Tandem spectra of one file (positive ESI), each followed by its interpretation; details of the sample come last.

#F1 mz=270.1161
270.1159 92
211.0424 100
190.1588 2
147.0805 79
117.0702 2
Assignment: The ion is C13H20NO3S+. It comes off at 34 s.
Peak assignments: 270.1159: C13H20NO3S+ (precursor) | 211.0424: C10H11O3S+ | 147.0805: C10H11O+

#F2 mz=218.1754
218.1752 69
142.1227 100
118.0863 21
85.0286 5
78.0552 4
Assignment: The ion is C11H24NO3+. It comes off at 37 s.
Peak assignments: 218.1752: C11H24NO3+ (precursor) | 142.1227: C8H16NO+ | 118.0863: C5H12NO2+ | 85.0286: C4H5O2+ | 78.0552: C2H8NO2+

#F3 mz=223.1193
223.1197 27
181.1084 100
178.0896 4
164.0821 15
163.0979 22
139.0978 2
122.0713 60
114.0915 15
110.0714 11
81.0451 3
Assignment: Ion C10H15N4O2+, likely [M+H]+ of C10H14N4O2; structure open. It comes off at 37 s.
Candidates for C10H14N4O2 [M+H]+, with the chance of each: N-[(4-acetamido-2-methylpyrimidin-5-yl)methyl]acetamide, CC(=O)NCc1cnc(C)nc1NC(C)=O: 0.16 | not listed: 0.84
Peak assignments: 223.1197: C10H15N4O2+ (precursor) | 181.1084: C8H13N4O+ | 164.0821: C8H10N3O+ | 163.0979: C8H11N4+ | 122.0713: C6H8N3+ | 114.0915: C6H12NO+ | 110.0714: C5H8N3+

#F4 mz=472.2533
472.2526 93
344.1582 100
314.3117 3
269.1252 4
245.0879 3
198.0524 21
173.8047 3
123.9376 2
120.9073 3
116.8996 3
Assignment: Ion C22H35N5NaO5+, likely [M+Na]+ of C22H35N5O5; structure open. Likely class: Polypeptides. Another ion of the same compound would help confirm this. It comes off at 49 s.
Peak assignments: 472.2526: C22H35N5NaO5+ (precursor) | 344.1582: C16H23N3NaO4+ | 198.0524: C10H9NNaO2+

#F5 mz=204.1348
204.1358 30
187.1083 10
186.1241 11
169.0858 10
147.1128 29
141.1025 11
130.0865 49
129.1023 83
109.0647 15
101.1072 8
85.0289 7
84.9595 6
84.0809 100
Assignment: The ion is C8H18N3O3+. Likely class: Carboxylic acids and derivatives. It comes off at 49 s.
Peak assignments: 204.1358: C8H18N3O3+ (precursor) | 187.1083: C8H15N2O3+ | 186.1241: C8H16N3O2+ | 147.1128: C6H15N2O2+ | 141.1025: C7H13N2O+ | 130.0865: C6H12NO2+ | 129.1023: C6H13N2O+ | 109.0647: C7H9O+ | 101.1072: C5H13N2+ | 85.0289: C4H5O2+ | 84.0809: C5H10N+

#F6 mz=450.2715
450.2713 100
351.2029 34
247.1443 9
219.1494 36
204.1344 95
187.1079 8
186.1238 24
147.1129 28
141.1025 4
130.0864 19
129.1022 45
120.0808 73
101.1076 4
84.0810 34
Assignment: Ion C22H36N5O5+, likely [M+H]+ of C22H35N5O5; structure open. Likely class: Polypeptides. It comes off at 53 s.
Candidates for C22H35N5O5 [M+H]+, with the chance of each: CC(C)C(N)C(=O)NC(Cc1ccccc1)C(=O)NCC(=O)NC(CCCCN)C(=O)O (in silico): 0.22 | not listed: 0.78
Peak assignments: 450.2713: C22H36N5O5+ (precursor) | 351.2029: C17H27N4O4+ | 247.1443: C14H19N2O2+ | 219.1494: C13H19N2O+ | 204.1344: C8H18N3O3+ | 187.1079: C8H15N2O3+ | 186.1238: C8H16N3O2+ | 147.1129: C6H15N2O2+ | 141.1025: C7H13N2O+ | 130.0864: C6H12NO2+ | 129.1022: C6H13N2O+ | 120.0808: C8H10N+ | 101.1076: C5H13N2+ | 84.0810: C5H10N+

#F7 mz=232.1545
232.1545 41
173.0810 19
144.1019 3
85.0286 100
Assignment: The ion is C11H22NO4+. It comes off at 58 s.
Peak assignments: 232.1545: C11H22NO4+ (precursor) | 173.0810: C8H13O4+ | 85.0286: C4H5O2+

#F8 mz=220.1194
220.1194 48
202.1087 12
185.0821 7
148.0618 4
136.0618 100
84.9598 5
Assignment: Best structure, with high confidence: Zeatin, CC(=CCNc1nc[nH]c2ncnc1-2)CO (C10H13N5O, [M+H]+). Likely class: Imidazopyrimidines. It comes off at 61 s.
Candidates for C10H13N5O [M+H]+, with the chance of each: Zeatin, CC(=CCNc1nc[nH]c2ncnc1-2)CO: 0.93 | not listed: 0.07
Peak assignments: 220.1194: C10H14N5O+ (precursor) | 202.1087: C10H12N5+ | 185.0821: C10H9N4+ | 136.0618: C5H6N5+ protonated adenine

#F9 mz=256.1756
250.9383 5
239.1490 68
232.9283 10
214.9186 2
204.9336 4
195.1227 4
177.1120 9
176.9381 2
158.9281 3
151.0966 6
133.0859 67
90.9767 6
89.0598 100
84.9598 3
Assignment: Best structure, with high confidence: pentaethylene glycol, OCCOCCOCCOCCOCCO (C10H22O6, [M+NH4]+). Likely class: Organooxygen compounds. It comes off at 68 s.
Candidates for C10H22O6 [M+NH4]+, with the chance of each: pentaethylene glycol, OCCOCCOCCOCCOCCO: 0.90 | not listed: 0.10
Peak assignments: 239.1490: C10H23O6+ | 177.1120: C8H17O4+ | 151.0966: C6H15O4+ | 133.0859: C6H13O3+ | 89.0598: C4H9O2+

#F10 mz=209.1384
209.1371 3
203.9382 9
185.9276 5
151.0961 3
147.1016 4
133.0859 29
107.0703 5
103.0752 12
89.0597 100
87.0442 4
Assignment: Ion C9H21O5+, likely [M+H]+ of C9H20O5; structure open. Likely class: Organooxygen compounds. It comes off at 73 s.
Candidates for C9H20O5 [M+H]+, with the chance of each: 2-[2-[2-(2-hydroxyethoxy)ethoxy]ethoxy]propan-1-ol, CC(CO)OCCOCCOCCO (in silico): 0.16 | COCCOCCOCCOCCO: 0.06 | not listed: 0.78
Peak assignments: 209.1371: C9H21O5+ (precursor) | 133.0859: C6H13O3+ | 107.0703: C4H11O3+ | 103.0752: C5H11O2+ | 89.0597: C4H9O2+

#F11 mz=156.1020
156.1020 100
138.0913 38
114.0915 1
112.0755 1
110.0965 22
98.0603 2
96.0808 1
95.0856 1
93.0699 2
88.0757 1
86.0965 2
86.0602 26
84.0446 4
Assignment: Level 3: related to the [M+H-H2O]+ ion of 5-aminolevulinic acid, NCC(=O)CCC(=O)O, with +C3H6 (+42.0470 Da). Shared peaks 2, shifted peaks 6. That gives C8H14NO2+. Treat the relationship as a lead only. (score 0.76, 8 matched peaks). It comes off at 74 s.
Peak assignments: 156.1020: C8H14NO2+ (precursor) | 138.0913: C8H12NO+ | 114.0915: C6H12NO+ | 110.0965: C7H12N+ | 96.0808: C6H10N+ | 95.0856: C7H11+ | 86.0602: C4H8NO+ | 84.0446: C4H6NO+

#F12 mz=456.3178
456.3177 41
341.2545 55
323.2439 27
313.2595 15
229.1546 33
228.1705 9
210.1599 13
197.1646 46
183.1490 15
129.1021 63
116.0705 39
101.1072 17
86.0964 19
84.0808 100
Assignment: Ion C22H42N5O5+, likely [M+H]+ of C22H41N5O5; structure open. It comes off at 98 s.
Candidates for C22H41N5O5 [M+H]+, with the chance of each: CC(C)CC(NC(=O)C(NC(=O)C(N)CCCCN)C(C)C)C(=O)N1CCCC1C(=O)O (in silico): 0.09 | CCC(C)C(NC(=O)C(NC(=O)C(N)CCCCN)C(C)C)C(=O)N1CCCC1C(=O)O (in silico): 0.03 | not listed: 0.88
Peak assignments: 456.3177: C22H42N5O5+ (precursor) | 341.2545: C17H33N4O3+ | 323.2439: C17H31N4O2+ | 313.2595: C16H33N4O2+ | 229.1546: C11H21N2O3+ | 228.1705: C11H22N3O2+ | 210.1599: C11H20N3O+ | 197.1646: C11H21N2O+ | 183.1490: C10H19N2O+ | 129.1021: C6H13N2O+ | 116.0705: C5H10NO2+ | 101.1072: C5H13N2+ | 86.0964: C5H12N+ | 84.0808: C5H10N+

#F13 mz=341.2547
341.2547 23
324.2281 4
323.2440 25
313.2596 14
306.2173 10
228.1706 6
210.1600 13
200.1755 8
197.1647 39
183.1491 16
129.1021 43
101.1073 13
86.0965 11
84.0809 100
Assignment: The ion is C17H33N4O3+. Likely class: Carboxylic acids and derivatives. It comes off at 99 s.
Peak assignments: 341.2547: C17H33N4O3+ (precursor) | 324.2281: C17H30N3O3+ | 323.2440: C17H31N4O2+ | 313.2596: C16H33N4O2+ | 306.2173: C17H28N3O2+ | 228.1706: C11H22N3O2+ | 210.1600: C11H20N3O+ | 200.1755: C10H22N3O+ | 197.1647: C11H21N2O+ | 183.1491: C10H19N2O+ | 129.1021: C6H13N2O+ | 101.1073: C5H13N2+ | 86.0965: C5H12N+ | 84.0809: C5H10N+

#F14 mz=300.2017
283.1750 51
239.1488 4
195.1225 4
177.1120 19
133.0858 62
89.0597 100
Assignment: Best structure, with high confidence: Hexaethylene glycol, OCCOCCOCCOCCOCCOCCO (C12H26O7, [M+NH4]+). Likely class: Organooxygen compounds. It comes off at 100 s.
Candidates for C12H26O7 [M+NH4]+, with the chance of each: Hexaethylene glycol, OCCOCCOCCOCCOCCOCCO: 0.95 | not listed: 0.05
Peak assignments: 283.1750: C12H27O7+ | 133.0858: C6H13O3+ | 89.0597: C4H9O2+

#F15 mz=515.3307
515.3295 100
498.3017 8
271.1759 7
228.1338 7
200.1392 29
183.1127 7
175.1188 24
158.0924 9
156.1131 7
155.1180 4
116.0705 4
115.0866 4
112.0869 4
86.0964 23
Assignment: Ion C22H43N8O6+, likely [M+H]+ of C22H42N8O6; structure open. Likely class: Polypeptides. It comes off at 101 s.
Peak assignments: 515.3295: C22H43N8O6+ (precursor) | 498.3017: C22H40N7O6+ | 271.1759: C12H23N4O3+ | 228.1338: C10H18N3O3+ | 200.1392: C9H18N3O2+ | 183.1127: C9H15N2O2+ | 175.1188: C6H15N4O2+ | 158.0924: C6H12N3O2+ | 156.1131: C7H14N3O+ | 155.1180: C8H15N2O+ | 116.0705: C5H10NO2+ | 115.0866: C5H11N2O+ | 112.0869: C5H10N3+ | 86.0964: C5H12N+

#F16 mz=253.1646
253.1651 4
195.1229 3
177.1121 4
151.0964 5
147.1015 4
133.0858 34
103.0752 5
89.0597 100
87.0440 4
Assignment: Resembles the [M+H]+ spectrum of Tetraethyleneglycol monobutyl ether (CCCCOCCOCCOCCOCCO, m/z 251.1853); the precursor differs by +O -CH2. (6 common, 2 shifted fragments) Ion C11H25O6+, neutral C11H24O6. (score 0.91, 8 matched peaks). It comes off at 104 s.
Peak assignments: 253.1651: C11H25O6+ (precursor) | 195.1229: C8H19O5+ | 177.1121: C8H17O4+ | 151.0964: C6H15O4+ | 147.1015: C7H15O3+ | 133.0858: C6H13O3+ | 103.0752: C5H11O2+ | 89.0597: C4H9O2+ | 87.0440: C4H7O2+

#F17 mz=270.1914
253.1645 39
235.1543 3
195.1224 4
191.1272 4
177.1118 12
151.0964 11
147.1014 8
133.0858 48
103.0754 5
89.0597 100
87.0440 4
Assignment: Ion C11H28NO6+, likely [M+NH4]+ of C11H24O6; structure open. Likely class: Organooxygen compounds. It comes off at 104 s.
Candidates for C11H24O6 [M+NH4]+, with the chance of each: CC(CO)OCCOCCOCCOCCO (in silico): 0.10 | CC(O)COCCOCCOCCOCCO: 0.10 | 2,5,8,11,14-Pentaoxahexadecan-16-ol, COCCOCCOCCOCCOCCO: 0.07 | not listed: 0.73
Peak assignments: 253.1645: C11H25O6+ | 177.1118: C8H17O4+ | 151.0964: C6H15O4+ | 147.1014: C7H15O3+ | 133.0858: C6H13O3+ | 103.0754: C5H11O2+ | 89.0597: C4H9O2+

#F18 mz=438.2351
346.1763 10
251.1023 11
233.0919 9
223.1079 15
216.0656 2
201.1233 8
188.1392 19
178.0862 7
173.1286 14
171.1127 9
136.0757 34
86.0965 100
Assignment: Ion C20H32N5O6+, likely [M+H]+ of C20H31N5O6; structure open. Likely class: Polypeptides. It comes off at 107 s.
Peak assignments: 346.1763: C18H24N3O4+ | 251.1023: C12H15N2O4+ | 233.0919: C12H13N2O3+ | 223.1079: C11H15N2O3+ | 201.1233: C9H17N2O3+ | 188.1392: C8H18N3O2+ | 178.0862: C10H12NO2+ | 173.1286: C8H17N2O2+ | 171.1127: C8H15N2O2+ | 136.0757: C8H10NO+ | 86.0965: C5H12N+

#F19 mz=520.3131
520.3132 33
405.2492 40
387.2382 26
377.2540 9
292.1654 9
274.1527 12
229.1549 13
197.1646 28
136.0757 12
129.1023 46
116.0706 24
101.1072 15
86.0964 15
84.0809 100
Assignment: Ion C26H42N5O6+, likely [M+H]+ of C26H41N5O6; structure open. It comes off at 107 s.
Candidates for C26H41N5O6 [M+H]+, with the chance of each: CC(C)CC(NC(=O)C(Cc1ccc(O)cc1)NC(=O)C(N)CCCCN)C(=O)N1CCCC1C(=O)O (in silico): 0.12 | CCC(C)C(NC(=O)C(Cc1ccc(O)cc1)NC(=O)C(N)CCCCN)C(=O)N1CCCC1C(=O)O (in silico): 0.05 | not listed: 0.83
Peak assignments: 520.3132: C26H42N5O6+ (precursor) | 405.2492: C21H33N4O4+ | 387.2382: C21H31N4O3+ | 377.2540: C20H33N4O3+ | 292.1654: C15H22N3O3+ | 229.1549: C11H21N2O3+ | 197.1646: C11H21N2O+ | 136.0757: C8H10NO+ | 129.1023: C6H13N2O+ | 116.0706: C5H10NO2+ | 101.1072: C5H13N2+ | 86.0964: C5H12N+ | 84.0809: C5H10N+

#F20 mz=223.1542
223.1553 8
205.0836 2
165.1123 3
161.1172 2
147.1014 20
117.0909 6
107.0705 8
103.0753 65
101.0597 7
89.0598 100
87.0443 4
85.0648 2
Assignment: Ion C10H23O5+, likely [M+H]+ of C10H22O5; structure open. Likely class: Organooxygen compounds. It comes off at 109 s.
Candidates for C10H22O5 [M+H]+, with the chance of each: CC(O)COC(C)COCCOCCO (in silico): 0.16 | 2-[2-[2-(2-hydroxyethoxy)ethoxy]propoxy]propan-1-ol, CC(CO)OCC(C)OCCOCCO: 0.08 | CC(CO)OC(C)COCCOCCO (in silico): 0.03 | not listed: 0.73
Peak assignments: 223.1553: C10H23O5+ (precursor) | 147.1014: C7H15O3+ | 117.0909: C6H13O2+ | 107.0705: C4H11O3+ | 103.0753: C5H11O2+ | 101.0597: C5H9O2+ | 89.0598: C4H9O2+

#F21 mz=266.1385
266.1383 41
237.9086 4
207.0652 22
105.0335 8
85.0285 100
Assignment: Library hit: Benzoyl-carnitine; C14H20NO4; [M]+; C[N+](C)(C)CC(CC(=O)O)OC(=O)c1ccccc1. Belongs to Benzenoids / Benzene and substituted derivatives. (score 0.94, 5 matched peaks). It comes off at 113 s.
Peak assignments: 266.1383: C14H20NO4+ (precursor) | 207.0652: C11H11O4+ | 105.0335: C7H5O+ benzoyl | 85.0285: C4H5O2+ acylcarnitine marker

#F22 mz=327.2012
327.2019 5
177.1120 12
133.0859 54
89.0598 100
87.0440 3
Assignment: The ion is C14H31O8+. Likely class: Organooxygen compounds. It comes off at 114 s.
Peak assignments: 327.2019: C14H31O8+ (precursor) | 177.1120: C8H17O4+ | 133.0859: C6H13O3+ | 89.0598: C4H9O2+

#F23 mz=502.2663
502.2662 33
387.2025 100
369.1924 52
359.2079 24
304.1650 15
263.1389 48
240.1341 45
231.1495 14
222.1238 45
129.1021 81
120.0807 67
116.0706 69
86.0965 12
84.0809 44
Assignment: Ion C25H36N5O6+, likely [M+H]+ of C25H35N5O6; structure open. It comes off at 133 s.
Candidates for C25H35N5O6 [M+H]+, with the chance of each: NCCCCC(NC(=O)C1CCC(=O)N1)C(=O)NC(Cc1ccccc1)C(=O)N1CCCC1C(=O)O (in silico): 0.20 | not listed: 0.80
Peak assignments: 502.2662: C25H36N5O6+ (precursor) | 387.2025: C20H27N4O4+ | 369.1924: C20H25N4O3+ | 359.2079: C19H27N4O3+ | 304.1650: C16H22N3O3+ | 263.1389: C14H19N2O3+ | 240.1341: C11H18N3O3+ | 231.1495: C14H19N2O+ | 222.1238: C11H16N3O2+ | 129.1021: C6H13N2O+ | 120.0807: C8H10N+ | 116.0706: C5H10NO2+ | 86.0965: C5H12N+ | 84.0809: C5H10N+

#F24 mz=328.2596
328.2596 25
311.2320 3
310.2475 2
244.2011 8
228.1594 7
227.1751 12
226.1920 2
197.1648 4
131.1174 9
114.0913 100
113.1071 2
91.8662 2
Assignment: Ion C17H34N3O3+, likely [M+H]+ of C17H33N3O3; structure open. Likely class: Fatty Acyls. It comes off at 156 s.
Candidates for C17H33N3O3 [M+H]+, with the chance of each: CCCCC(=O)NCCCCCC(=O)NCCCCCC(N)=O (in silico): 0.15 | not listed: 0.85
Peak assignments: 328.2596: C17H34N3O3+ (precursor) | 244.2011: C12H26N3O2+ | 228.1594: C12H22NO3+ | 227.1751: C12H23N2O2+ | 197.1648: C11H21N2O+ | 131.1174: C6H15N2O+ | 114.0913: C6H12NO+

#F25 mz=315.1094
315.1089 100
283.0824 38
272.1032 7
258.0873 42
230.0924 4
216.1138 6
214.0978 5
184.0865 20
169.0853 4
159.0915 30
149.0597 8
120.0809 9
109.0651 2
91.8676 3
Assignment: Ion C15H15N4O4+, likely [M+H]+ of C15H14N4O4; structure open. Likely class: Pteridines and derivatives. It comes off at 161 s.
Peak assignments: 315.1089: C15H15N4O4+ (precursor) | 283.0824: C14H11N4O3+ | 272.1032: C14H14N3O3+ | 258.0873: C13H12N3O3+ | 230.0924: C12H12N3O2+ | 216.1138: C12H14N3O+ | 214.0978: C12H12N3O+ | 184.0865: C11H10N3+ | 159.0915: C10H11N2+ | 149.0597: C9H9O2+ | 120.0809: C8H10N+ | 109.0651: C7H9O+

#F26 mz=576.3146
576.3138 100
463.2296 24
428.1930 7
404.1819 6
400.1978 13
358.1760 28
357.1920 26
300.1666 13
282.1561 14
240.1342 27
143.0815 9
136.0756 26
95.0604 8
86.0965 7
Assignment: Ion C27H42N7O7+, likely [M+H]+ of C27H41N7O7; structure open. It comes off at 164 s.
Peak assignments: 576.3138: C27H42N7O7+ (precursor) | 463.2296: C21H31N6O6+ | 428.1930: C21H26N5O5+ | 404.1819: C20H26N3O6+ | 400.1978: C20H26N5O4+ | 358.1760: C19H24N3O4+ | 300.1666: C12H22N5O4+ | 240.1342: C11H18N3O3+ | 143.0815: C6H11N2O2+ | 136.0756: C8H10NO+ | 95.0604: C5H7N2+ | 86.0965: C5H12N+

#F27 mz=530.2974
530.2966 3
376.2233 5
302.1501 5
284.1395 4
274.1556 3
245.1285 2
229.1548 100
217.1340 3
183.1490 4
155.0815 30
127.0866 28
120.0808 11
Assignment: Ion C27H40N5O6+, likely [M+H]+ of C27H39N5O6; structure open. Likely class: Polypeptides. It comes off at 170 s.
Candidates for C27H39N5O6 [M+H]+, with the chance of each: CCC(C)C(NC(=O)C1CCCN1C(=O)C(Cc1ccccc1)NC(=O)C1CCCN1C(=O)CN)C(=O)O: 0.49 | CC(C)CC(NC(=O)C1CCCN1C(=O)C(Cc1ccccc1)NC(=O)C1CCCN1C(=O)CN)C(=O)O: 0.21 | not listed: 0.30
Peak assignments: 530.2966: C27H40N5O6+ (precursor) | 376.2233: C20H30N3O4+ | 302.1501: C16H20N3O3+ | 284.1395: C16H18N3O2+ | 229.1548: C11H21N2O3+ | 183.1490: C10H19N2O+ | 155.0815: C7H11N2O2+ | 127.0866: C6H11N2O+ | 120.0808: C8H10N+

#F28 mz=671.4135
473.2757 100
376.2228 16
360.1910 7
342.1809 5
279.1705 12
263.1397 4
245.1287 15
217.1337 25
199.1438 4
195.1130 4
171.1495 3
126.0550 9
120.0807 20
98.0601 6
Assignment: Ion C35H55N6O7+, likely [M+H]+ of C35H54N6O7; structure open. Likely class: Polypeptides. It comes off at 189 s.
Candidates for C35H54N6O7 [M+H]+, with the chance of each: CC(C)CC(NC(=O)C(Cc1ccccc1)NC(=O)C1CCCN1C(=O)C1CCCN1C(=O)C(NC(=O)C(N)C(C)C)C(C)C)C(=O)O: 0.47 | CCC(C)C(NC(=O)C(Cc1ccccc1)NC(=O)C1CCCN1C(=O)C1CCCN1C(=O)C(NC(=O)C(N)C(C)C)C(C)C)C(=O)O (in silico): 0.03 | not listed: 0.50
Peak assignments: 473.2757: C25H37N4O5+ | 376.2228: C20H30N3O4+ | 360.1910: C19H26N3O4+ | 342.1809: C19H24N3O3+ | 279.1705: C15H23N2O3+ | 245.1287: C14H17N2O2+ | 217.1337: C13H17N2O+ | 126.0550: C6H8NO2+ | 120.0807: C8H10N+ | 98.0601: C5H8NO+

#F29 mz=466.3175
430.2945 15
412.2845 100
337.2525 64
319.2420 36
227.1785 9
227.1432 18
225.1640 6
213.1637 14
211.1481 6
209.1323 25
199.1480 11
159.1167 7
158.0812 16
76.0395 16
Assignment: Level 2: glycocholic acid | C26H43NO6 | [M+H]+ | CC(CCC(=O)NCC(=O)O)C1CCC2C3C(O)CC4CC(O)CCC4(C)C3CC(O)C12C. Belongs to Lipids and lipid-like molecules / Steroids and steroid derivatives. It comes off at 231 s.
Peak assignments: 430.2945: C26H40NO4+ | 412.2845: C26H38NO3+ | 337.2525: C24H33O+ | 319.2420: C24H31+ | 227.1785: C17H23+ | 227.1432: C16H19O+ | 225.1640: C17H21+ | 213.1637: C16H21+ | 211.1481: C16H19+ | 209.1323: C16H17+ | 199.1480: C15H19+ | 159.1167: C12H15+ | 158.0812: C7H12NO3+ | 76.0395: C2H6NO2+

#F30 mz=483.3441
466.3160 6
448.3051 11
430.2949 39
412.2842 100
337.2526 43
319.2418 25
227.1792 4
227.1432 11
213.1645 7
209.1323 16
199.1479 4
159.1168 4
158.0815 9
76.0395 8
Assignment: [M+NH4]+ of C26H43NO6. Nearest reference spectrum glycocholic acid, CC(CCC(=O)NCC(=O)O)C1CCC2C3C(O)CC4CC(O)CCC4(C)C3CC(O)C12C; the fit is partial, so an isomer is as likely. Belongs to Lipids and lipid-like molecules / Steroids and steroid derivatives. It comes off at 232 s.
Peak assignments: 430.2949: C26H40NO4+ | 412.2842: C26H38NO3+ | 337.2526: C24H33O+ | 319.2418: C24H31+ | 227.1792: C17H23+ | 227.1432: C16H19O+ | 213.1645: C16H21+ | 209.1323: C16H17+ | 199.1479: C15H19+ | 159.1168: C12H15+ | 158.0815: C7H12NO3+ | 76.0395: C2H6NO2+

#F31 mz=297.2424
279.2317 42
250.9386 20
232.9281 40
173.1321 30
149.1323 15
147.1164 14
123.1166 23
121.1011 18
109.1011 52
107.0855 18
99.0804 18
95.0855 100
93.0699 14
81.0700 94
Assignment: The ion is C18H33O3+. It comes off at 266 s.
Peak assignments: 279.2317: C18H31O2+ | 149.1323: C11H17+ | 147.1164: C11H15+ | 123.1166: C9H15+ | 121.1011: C9H13+ | 109.1011: C8H13+ | 107.0855: C8H11+ | 99.0804: C6H11O+ | 95.0855: C7H11+ | 93.0699: C7H9+ | 81.0700: C6H9+

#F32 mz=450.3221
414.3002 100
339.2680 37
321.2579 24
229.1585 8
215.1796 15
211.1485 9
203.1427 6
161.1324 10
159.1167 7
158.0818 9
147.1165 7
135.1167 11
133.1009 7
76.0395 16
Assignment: Glycoursodeoxycholic acid, CC(CCC(=O)NCC(=O)O)C1CCC2C3C(O)CC4CC(O)CCC4(C)C3CCC12C or a close isomer (C26H43NO5, [M+H]+). Likely class: Steroids and steroid derivatives. It comes off at 267 s.
Candidates for C26H43NO5 [M+H]+, with the chance of each: glycodeoxycholic acid, CC(CCC(=O)NCC(=O)O)C1CCC2C3CCC4CC(O)CCC4(C)C3CC(O)C12C: 0.30 | Glycoursodeoxycholic acid, CC(CCC(=O)NCC(=O)O)C1CCC2C3C(O)CC4CC(O)CCC4(C)C3CCC12C: 0.11 | not listed: 0.59
Peak assignments: 414.3002: C26H40NO3+ | 339.2680: C24H35O+ | 321.2579: C24H33+ | 229.1585: C16H21O+ | 215.1796: C16H23+ | 211.1485: C16H19+ | 203.1427: C14H19O+ | 161.1324: C12H17+ | 159.1167: C12H15+ | 158.0818: C7H12NO3+ | 147.1165: C11H15+ | 135.1167: C10H15+ | 133.1009: C10H13+ | 76.0395: C2H6NO2+

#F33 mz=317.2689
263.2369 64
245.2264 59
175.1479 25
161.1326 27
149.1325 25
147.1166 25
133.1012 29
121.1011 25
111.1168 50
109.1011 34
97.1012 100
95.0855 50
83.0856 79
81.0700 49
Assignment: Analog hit: 8-hydroxy-8-(3-octyloxiran-2-yl)octanoic acid | CCCCCCCCC1OC1C(O)CCCCCCC(=O)O | [M+H]+ | delta +2.0157 | +H2. (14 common, 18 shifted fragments) Formula C18H36O4, [M+H]+. The link is tentative. It comes off at 267 s.
Peak assignments: 263.2369: C18H31O+ | 245.2264: C18H29+ | 161.1326: C12H17+ | 149.1325: C11H17+ | 147.1166: C11H15+ | 133.1012: C10H13+ | 121.1011: C9H13+ | 111.1168: C8H15+ | 109.1011: C8H13+ | 97.1012: C7H13+ | 95.0855: C7H11+ | 83.0856: C6H11+ | 81.0700: C6H9+

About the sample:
Organism: Pseudomonas psychrophila
Instrument: Q Exactive
Preparation in this study: Bacterial SPE extracts; C18 reversed-phase UHPLC, Thermo Q Exactive, positive polarity LC-MS/MS.
Run details: method: C18 RP, positive, Q Exactive
Project: Pseudomonas psychrophila strain JB418 W and M
Tags: bacteria, cheese culture
Accession: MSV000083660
